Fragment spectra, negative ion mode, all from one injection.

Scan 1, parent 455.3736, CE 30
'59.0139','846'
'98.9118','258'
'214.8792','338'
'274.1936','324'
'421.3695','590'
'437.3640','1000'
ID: Ion formula C27H51O5-; adduct and structure open. RT 250 s.
Fragment ions: m/z 59.0139 C2H3O2- | m/z 437.3640 C27H49O4- (H2O lost)

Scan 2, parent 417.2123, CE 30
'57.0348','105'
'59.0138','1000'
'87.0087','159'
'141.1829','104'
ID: Ion formula C20H33O9-; adduct and structure open. RT 250 s.
Fragment ions: m/z 57.0348 C3H5O- | m/z 59.0138 C2H3O2- | m/z 87.0087 C3H3O3-

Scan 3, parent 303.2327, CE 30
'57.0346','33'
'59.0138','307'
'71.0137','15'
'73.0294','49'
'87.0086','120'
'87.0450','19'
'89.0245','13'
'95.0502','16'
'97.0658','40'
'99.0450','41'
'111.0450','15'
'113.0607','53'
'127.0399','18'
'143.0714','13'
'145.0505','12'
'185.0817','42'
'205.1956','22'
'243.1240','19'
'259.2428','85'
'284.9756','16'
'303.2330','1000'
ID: Ion formula C20H31O2-; adduct and structure open. RT 251 s.
Fragment ions: m/z 57.0346 C3H5O- | m/z 59.0138 C2H3O2- | m/z 71.0137 C3H3O2- | m/z 73.0294 C3H5O2- | m/z 87.0450 C4H7O2- | m/z 95.0502 C6H7O- | m/z 97.0658 C6H9O- | m/z 99.0450 C5H7O2- | m/z 111.0450 C6H7O2- | m/z 113.0607 C6H9O2- | m/z 205.1956 C15H25- (C5H6O2 lost) | m/z 259.2428 C19H31- (CO2 lost) | m/z 303.2330 C20H31O2- (precursor)

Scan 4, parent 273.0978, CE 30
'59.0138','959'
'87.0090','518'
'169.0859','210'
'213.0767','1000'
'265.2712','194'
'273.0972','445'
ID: Ion formula C12H17O7-; adduct and structure open. RT 251 s.
Fragment ions: m/z 59.0138 C2H3O2- | m/z 87.0090 C3H3O3- | m/z 213.0767 C10H13O5- (C2H4O2 lost) | m/z 273.0972 C12H17O7- (precursor)

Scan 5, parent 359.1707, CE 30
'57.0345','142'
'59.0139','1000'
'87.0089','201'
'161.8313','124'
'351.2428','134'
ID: Ion formula C17H27O8-; adduct and structure open. RT 251 s.
Fragment ions: m/z 57.0345 C3H5O- | m/z 59.0139 C2H3O2- | m/z 87.0089 C3H3O3-

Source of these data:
Organism: Caenorhabditis elegans
Acquired on: Thermo Orbitrap ID-X Tribrid
Method: negative mode lipidomics, C18
Time: day 1 adult
Material: whole worms (day 1 adults)
Genotype: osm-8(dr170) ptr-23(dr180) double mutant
Medium: NGM plates with OP50, 51 mM NaCl
Sample: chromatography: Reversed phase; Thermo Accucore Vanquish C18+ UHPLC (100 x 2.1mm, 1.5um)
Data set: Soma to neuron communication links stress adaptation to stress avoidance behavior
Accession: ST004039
